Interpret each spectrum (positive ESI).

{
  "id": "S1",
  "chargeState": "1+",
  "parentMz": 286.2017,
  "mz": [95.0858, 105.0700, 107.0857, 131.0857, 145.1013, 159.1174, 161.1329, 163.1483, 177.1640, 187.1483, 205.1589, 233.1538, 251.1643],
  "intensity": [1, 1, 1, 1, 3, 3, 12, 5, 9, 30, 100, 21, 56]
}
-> Likely formula C15H24O4 ([M+NH4]+, ion C15H28NO4+). tR 588 s.
Peaks:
- 251.1643 = C15H23O3+ (H2O + NH3 lost)
- 233.1538 = C15H21O2+ (2 H2O + NH3 lost)
- 205.1589 = C14H21O+ (CH7NO3 lost)
- 187.1483 = C14H19+ (CH9NO4 lost)
- 177.1640 = C13H21+
- 163.1483 = C12H19+
- 161.1329 = C12H17+

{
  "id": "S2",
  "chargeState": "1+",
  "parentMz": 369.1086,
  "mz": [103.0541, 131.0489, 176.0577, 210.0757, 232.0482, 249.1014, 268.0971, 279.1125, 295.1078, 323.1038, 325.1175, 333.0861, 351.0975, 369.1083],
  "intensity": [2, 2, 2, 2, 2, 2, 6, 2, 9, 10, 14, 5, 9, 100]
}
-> Likely formula C19H16N2O6 ([M+H]+, ion C19H17N2O6+). tR 607 s.
Peaks:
- 369.1083 = C19H17N2O6+ (precursor)
- 351.0975 = C19H15N2O5+ (H2O lost)
- 333.0861 = C19H13N2O4+ (2 H2O lost)
- 325.1175 = C18H17N2O4+ (CO2 lost)
- 323.1038 = C18H15N2O4+ (CH2O2 lost)
- 295.1078 = C17H15N2O3+ (C2H2O3 lost)
- 279.1125 = C17H15N2O2+ (C2H2O4 lost)
- 268.0971 = C16H14NO3+
- 249.1014 = C16H13N2O+
- 232.0482 = C11H8N2O4+•
- 210.0757 = C10H12NO4+
- 176.0577 = C9H8N2O2+•
- 131.0489 = C9H7O+
- 103.0541 = C8H7+

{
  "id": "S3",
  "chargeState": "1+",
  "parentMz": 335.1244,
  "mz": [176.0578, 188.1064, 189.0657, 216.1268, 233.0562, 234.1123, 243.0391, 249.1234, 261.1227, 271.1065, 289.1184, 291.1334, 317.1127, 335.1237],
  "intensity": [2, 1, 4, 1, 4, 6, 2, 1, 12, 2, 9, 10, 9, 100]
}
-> Likely formula C16H18N2O6 ([M+H]+, ion C16H19N2O6+). tR 613 s.
Peaks:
- 335.1237 = C16H19N2O6+ (precursor)
- 317.1127 = C16H17N2O5+ (H2O lost)
- 291.1334 = C15H19N2O4+ (CO2 lost)
- 289.1184 = C15H17N2O4+ (CH2O2 lost)
- 271.1065 = C15H15N2O3+ (CH2O2 + H2O lost)
- 261.1227 = C14H17N2O3+ (C2H2O3 lost)
- 249.1234 = C13H17N2O3+ (C3H2O3 lost)
- 234.1123 = C13H16NO3+
- 233.0562 = C11H9N2O4+
- 216.1268 = C13H16N2O+•
- 189.0657 = C10H9N2O2+
- 188.1064 = C12H14NO+
- 176.0578 = C9H8N2O2+•

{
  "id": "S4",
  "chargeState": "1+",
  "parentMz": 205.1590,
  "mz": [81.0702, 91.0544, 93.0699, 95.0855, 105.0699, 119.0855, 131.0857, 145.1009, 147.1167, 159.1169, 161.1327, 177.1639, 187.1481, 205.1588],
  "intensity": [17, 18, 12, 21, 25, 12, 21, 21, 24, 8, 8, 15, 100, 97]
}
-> The ion is C14H21O+. tR 627 s.
Peaks:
- 205.1588 = C14H21O+ (precursor)
- 187.1481 = C14H19+ (H2O lost)
- 177.1639 = C13H21+ (CO lost)
- 161.1327 = C12H17+ (C2H4O lost)
- 159.1169 = C12H15+ (C2H6O lost)
- 147.1167 = C11H15+ (C3H6O lost)
- 145.1009 = C11H13+ (C3H8O lost)
- 131.0857 = C10H11+ (C4H10O lost)
- 119.0855 = C9H11+ (C5H10O lost)
- 105.0699 = C8H9+
- 95.0855 = C7H11+
- 93.0699 = C7H9+
- 91.0544 = C7H7+
- 81.0702 = C6H9+

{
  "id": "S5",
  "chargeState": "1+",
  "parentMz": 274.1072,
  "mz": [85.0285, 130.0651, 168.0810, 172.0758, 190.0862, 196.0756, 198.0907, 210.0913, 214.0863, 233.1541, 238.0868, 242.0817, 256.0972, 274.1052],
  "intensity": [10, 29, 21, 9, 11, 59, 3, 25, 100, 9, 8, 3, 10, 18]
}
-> Likely formula C15H15NO4 ([M+H]+, ion C15H16NO4+). tR 629 s.
Peaks:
- 274.1052 = C15H16NO4+ (precursor)
- 256.0972 = C15H14NO3+ (H2O lost)
- 238.0868 = C15H12NO2+ (2 H2O lost)
- 214.0863 = C13H12NO2+ (C2H4O2 lost)
- 210.0913 = C14H12NO+ (CH2O2 + H2O lost)
- 196.0756 = C13H10NO+ (C2H6O3 lost)
- 190.0862 = C11H12NO2+ (C4H4O2 lost)
- 172.0758 = C11H10NO+
- 168.0810 = C12H10N+
- 130.0651 = C9H8N+
- 85.0285 = C4H5O2+

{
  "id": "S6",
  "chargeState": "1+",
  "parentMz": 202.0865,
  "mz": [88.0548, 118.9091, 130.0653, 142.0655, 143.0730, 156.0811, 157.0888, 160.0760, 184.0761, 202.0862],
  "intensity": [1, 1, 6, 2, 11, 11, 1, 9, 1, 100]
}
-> Likely formula C12H11NO2 ([M+H]+, ion C12H12NO2+). tR 629 s.
Peaks:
- 202.0862 = C12H12NO2+ (precursor)
- 184.0761 = C12H10NO+ (H2O lost)
- 160.0760 = C10H10NO+ (C2H2O lost)
- 156.0811 = C11H10N+ (CH2O2 lost)
- 143.0730 = C10H9N+•
- 142.0655 = C10H8N+ (C2H4O2 lost)
- 130.0653 = C9H8N+ (C3H4O2 lost)

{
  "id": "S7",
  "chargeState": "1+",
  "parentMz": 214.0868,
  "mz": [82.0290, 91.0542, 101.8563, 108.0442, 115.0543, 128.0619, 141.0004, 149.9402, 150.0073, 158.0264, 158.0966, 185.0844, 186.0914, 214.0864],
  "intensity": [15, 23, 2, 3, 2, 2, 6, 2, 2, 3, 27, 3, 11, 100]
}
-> Ion formula probably C13H12NO2+. tR 653 s.
Peaks:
- 214.0864 = C13H12NO2+ (precursor)
- 186.0914 = C12H12NO+ (CO lost)
- 185.0844 = C12H11NO+•
- 158.0966 = C11H12N+ (C2O2 lost)
- 115.0543 = C9H7+ (C4H5NO2 lost)
- 108.0442 = C6H6NO+
- 91.0542 = C7H7+
- 82.0290 = C4H4NO+

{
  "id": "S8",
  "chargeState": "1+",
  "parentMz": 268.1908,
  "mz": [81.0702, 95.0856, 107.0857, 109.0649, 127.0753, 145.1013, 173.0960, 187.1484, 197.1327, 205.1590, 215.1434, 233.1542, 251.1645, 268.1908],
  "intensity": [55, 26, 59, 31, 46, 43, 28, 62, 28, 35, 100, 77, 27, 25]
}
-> Likely formula C15H22O3 ([M+NH4]+, ion C15H26NO3+). tR 672 s.
Peaks:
- 268.1908 = C15H26NO3+ (precursor)
- 251.1645 = C15H23O3+ (NH3 lost)
- 233.1542 = C15H21O2+ (H2O + NH3 lost)
- 215.1434 = C15H19O+ (2 H2O + NH3 lost)
- 205.1590 = C14H21O+ (CH5NO2 lost)
- 197.1327 = C15H17+ (H9NO3 lost)
- 187.1484 = C14H19+ (CH7NO3 lost)
- 173.0960 = C12H13O+ (C3H13NO2 lost)
- 145.1013 = C11H13+
- 127.0753 = C7H11O2+
- 109.0649 = C7H9O+
- 107.0857 = C8H11+
- 95.0856 = C7H11+
- 81.0702 = C6H9+

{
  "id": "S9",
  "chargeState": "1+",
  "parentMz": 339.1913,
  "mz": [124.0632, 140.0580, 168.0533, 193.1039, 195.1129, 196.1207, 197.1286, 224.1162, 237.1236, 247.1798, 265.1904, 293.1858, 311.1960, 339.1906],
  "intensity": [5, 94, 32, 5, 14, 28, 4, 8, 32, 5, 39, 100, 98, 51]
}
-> Likely formula C17H26N2O5 ([M+H]+, ion C17H27N2O5+). Class: Carboxylic acids and derivatives. tR 673 s.
Peaks:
- 339.1906 = C17H27N2O5+ (precursor)
- 311.1960 = C16H27N2O4+ (CO lost)
- 293.1858 = C16H25N2O3+ (CH2O2 lost)
- 265.1904 = C15H25N2O2+ (C2H2O3 lost)
- 247.1798 = C15H23N2O+ (C2H4O4 lost)
- 237.1236 = C12H17N2O3+
- 197.1286 = C10H17N2O2+
- 196.1207 = C10H16N2O2+•
- 195.1129 = C10H15N2O2+
- 168.0533 = C7H8N2O3+•
- 140.0580 = C6H8N2O2+•

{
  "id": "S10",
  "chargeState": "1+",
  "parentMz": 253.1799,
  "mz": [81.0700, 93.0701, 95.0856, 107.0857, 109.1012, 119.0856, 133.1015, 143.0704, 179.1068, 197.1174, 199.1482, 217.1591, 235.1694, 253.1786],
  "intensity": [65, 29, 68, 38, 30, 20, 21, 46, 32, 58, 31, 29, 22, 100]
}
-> Likely formula C15H24O3 ([M+H]+, ion C15H25O3+). tR 674 s.
Peaks:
- 253.1786 = C15H25O3+ (precursor)
- 235.1694 = C15H23O2+ (H2O lost)
- 217.1591 = C15H21O+ (2 H2O lost)
- 199.1482 = C15H19+ (3 H2O lost)
- 197.1174 = C11H17O3+ (C4H8 lost)
- 179.1068 = C11H15O2+ (C4H10O lost)
- 143.0704 = C7H11O3+
- 133.1015 = C10H13+
- 119.0856 = C9H11+
- 109.1012 = C8H13+
- 107.0857 = C8H11+
- 95.0856 = C7H11+
- 93.0701 = C7H9+
- 81.0700 = C6H9+

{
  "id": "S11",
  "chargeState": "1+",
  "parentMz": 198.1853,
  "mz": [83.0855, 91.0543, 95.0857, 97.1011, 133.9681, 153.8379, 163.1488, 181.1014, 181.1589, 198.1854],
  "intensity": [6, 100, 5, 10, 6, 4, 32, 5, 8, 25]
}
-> The ion is C12H24NO+. tR 685 s.
Peaks:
- 198.1854 = C12H24NO+ (precursor)
- 181.1589 = C12H21O+ (NH3 lost)
- 163.1488 = C12H19+ (H2O + NH3 lost)
- 97.1011 = C7H13+
- 95.0857 = C7H11+
- 91.0543 = C7H7+
- 83.0855 = C6H11+

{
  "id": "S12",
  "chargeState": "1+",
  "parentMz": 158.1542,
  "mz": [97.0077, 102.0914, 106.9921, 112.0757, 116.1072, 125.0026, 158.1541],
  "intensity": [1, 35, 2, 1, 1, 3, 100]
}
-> Likely formula C9H19NO ([M+H]+, ion C9H20NO+). tR 689 s.
Peaks:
- 158.1541 = C9H20NO+ (precursor)
- 102.0914 = C5H12NO+ (C4H8 lost)

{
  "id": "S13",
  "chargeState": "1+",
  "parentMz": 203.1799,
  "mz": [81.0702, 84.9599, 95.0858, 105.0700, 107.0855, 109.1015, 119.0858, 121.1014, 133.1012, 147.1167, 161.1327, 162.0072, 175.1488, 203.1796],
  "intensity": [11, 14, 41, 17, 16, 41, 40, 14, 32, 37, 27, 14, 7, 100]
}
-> The ion is C15H23+. tR 737 s.
Peaks:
- 203.1796 = C15H23+ (precursor)
- 175.1488 = C13H19+ (C2H4 lost)
- 161.1327 = C12H17+ (C3H6 lost)
- 147.1167 = C11H15+ (C4H8 lost)
- 133.1012 = C10H13+ (C5H10 lost)
- 121.1014 = C9H13+ (C6H10 lost)
- 119.0858 = C9H11+ (C6H12 lost)
- 109.1015 = C8H13+ (C7H10 lost)
- 107.0855 = C8H11+ (C7H12 lost)
- 105.0700 = C8H9+ (C7H14 lost)
- 95.0858 = C7H11+
- 81.0702 = C6H9+

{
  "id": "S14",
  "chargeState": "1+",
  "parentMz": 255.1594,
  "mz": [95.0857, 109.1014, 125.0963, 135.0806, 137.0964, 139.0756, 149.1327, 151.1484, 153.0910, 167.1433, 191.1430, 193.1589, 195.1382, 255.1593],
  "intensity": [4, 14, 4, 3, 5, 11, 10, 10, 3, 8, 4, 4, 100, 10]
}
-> Likely formula C14H22O4 ([M+H]+, ion C14H23O4+). tR 738 s.
Peaks:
- 255.1593 = C14H23O4+ (precursor)
- 195.1382 = C12H19O2+ (C2H4O2 lost)
- 167.1433 = C11H19O+ (C3H4O3 lost)
- 151.1484 = C11H19+
- 149.1327 = C11H17+
- 139.0756 = C8H11O2+
- 137.0964 = C9H13O+
- 109.1014 = C8H13+

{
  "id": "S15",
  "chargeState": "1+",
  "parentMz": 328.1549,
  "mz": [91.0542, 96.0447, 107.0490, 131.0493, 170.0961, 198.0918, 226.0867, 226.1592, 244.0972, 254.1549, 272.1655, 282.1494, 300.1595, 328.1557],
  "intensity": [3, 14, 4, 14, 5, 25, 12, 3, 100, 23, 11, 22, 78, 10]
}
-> The ion is C19H22NO4+. tR 784 s.
Peaks:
- 328.1557 = C19H22NO4+ (precursor)
- 300.1595 = C18H22NO3+ (CO lost)
- 282.1494 = C18H20NO2+ (CH2O2 lost)
- 272.1655 = C17H22NO2+ (C2O2 lost)
- 254.1549 = C17H20NO+ (C2H2O3 lost)
- 244.0972 = C14H14NO3+ (C5H8O lost)
- 226.0867 = C14H12NO2+
- 198.0918 = C13H12NO+
- 170.0961 = C12H12N+
- 131.0493 = C9H7O+
- 107.0490 = C7H7O+
- 96.0447 = C5H6NO+

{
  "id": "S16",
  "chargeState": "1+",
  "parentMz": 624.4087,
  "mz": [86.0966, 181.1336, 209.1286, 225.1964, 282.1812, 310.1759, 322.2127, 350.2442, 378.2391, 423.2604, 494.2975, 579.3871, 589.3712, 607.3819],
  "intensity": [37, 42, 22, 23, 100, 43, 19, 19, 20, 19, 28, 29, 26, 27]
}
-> Likely formula C30H50N6O7 ([M+NH4]+, ion C30H54N7O7+). Class: Carboxylic acids and derivatives. tR 785 s.
Peaks:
- 607.3819 = C30H51N6O7+ (NH3 lost)
- 589.3712 = C30H49N6O6+ (H2O + NH3 lost)
- 579.3871 = C29H51N6O6+ (CH3NO lost)
- 494.2975 = C24H40N5O6+
- 423.2604 = C21H35N4O5+
- 378.2391 = C20H32N3O4+
- 350.2442 = C19H32N3O3+
- 322.2127 = C17H28N3O3+
- 282.1812 = C14H24N3O3+
- 225.1964 = C13H25N2O+
- 209.1286 = C11H17N2O2+
- 181.1336 = C10H17N2O+
- 86.0966 = C5H12N+
Possible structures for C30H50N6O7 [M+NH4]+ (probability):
- fusahexin, CC(C)CC1NC(=O)C(C)NC(=O)C(CC(C)C)NC(=O)C(CC(C)C)NC(=O)C2CCC3OC(C)C(NC1=O)C(=O)N32 (0.23)
- none of these (0.77)

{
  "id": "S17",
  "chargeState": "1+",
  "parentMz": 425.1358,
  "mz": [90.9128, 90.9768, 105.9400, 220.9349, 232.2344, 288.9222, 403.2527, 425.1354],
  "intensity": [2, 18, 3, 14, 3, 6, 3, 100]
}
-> Unassigned. tR 790 s.

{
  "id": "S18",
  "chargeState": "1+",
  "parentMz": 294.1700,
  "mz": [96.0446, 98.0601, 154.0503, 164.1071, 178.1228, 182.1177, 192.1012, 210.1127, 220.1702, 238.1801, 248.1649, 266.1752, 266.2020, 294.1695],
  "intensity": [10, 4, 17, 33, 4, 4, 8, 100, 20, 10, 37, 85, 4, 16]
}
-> The ion is C16H24NO4+. Class: Carboxylic acids and derivatives. tR 793 s.
Peaks:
- 294.1695 = C16H24NO4+ (precursor)
- 266.1752 = C15H24NO3+ (CO lost)
- 248.1649 = C15H22NO2+ (CH2O2 lost)
- 238.1801 = C14H24NO2+ (C2O2 lost)
- 220.1702 = C14H22NO+ (C2H2O3 lost)
- 210.1127 = C11H16NO3+ (C5H8O lost)
- 192.1012 = C11H14NO2+
- 164.1071 = C10H14NO+
- 154.0503 = C7H8NO3+
- 96.0446 = C5H6NO+

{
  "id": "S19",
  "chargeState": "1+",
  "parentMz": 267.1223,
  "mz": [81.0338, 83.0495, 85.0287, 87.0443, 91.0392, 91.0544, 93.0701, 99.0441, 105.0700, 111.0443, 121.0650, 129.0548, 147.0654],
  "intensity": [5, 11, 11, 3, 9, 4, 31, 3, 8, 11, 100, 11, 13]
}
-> The ion is C14H19O5+. tR 797 s.
Peaks:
- 147.0654 = C6H11O4+
- 129.0548 = C6H9O3+
- 121.0650 = C8H9O+
- 111.0443 = C6H7O2+
- 105.0700 = C8H9+
- 93.0701 = C7H9+
- 91.0392 = C3H7O3+
- 85.0287 = C4H5O2+
- 83.0495 = C5H7O+
- 81.0338 = C5H5O+

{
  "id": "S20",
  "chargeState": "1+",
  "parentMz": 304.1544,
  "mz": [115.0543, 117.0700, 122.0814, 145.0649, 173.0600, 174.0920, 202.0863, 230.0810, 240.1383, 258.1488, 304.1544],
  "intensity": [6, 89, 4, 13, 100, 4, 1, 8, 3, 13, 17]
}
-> Likely formula C17H21NO4 ([M+H]+, ion C17H22NO4+). Class: Carboxylic acids and derivatives. tR 799 s.
Peaks:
- 304.1544 = C17H22NO4+ (precursor)
- 258.1488 = C16H20NO2+ (CH2O2 lost)
- 230.0810 = C13H12NO3+ (C4H10O lost)
- 173.0600 = C11H9O2+
- 145.0649 = C10H9O+
- 117.0700 = C9H9+
- 115.0543 = C9H7+

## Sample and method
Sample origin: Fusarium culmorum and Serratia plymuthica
MS platform: Q-Exactive
Preparation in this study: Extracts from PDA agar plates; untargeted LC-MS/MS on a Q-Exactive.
Medium: PDA agar
Treatment: co-culture interaction zone
Title: Fusarium - Serratia Interaction
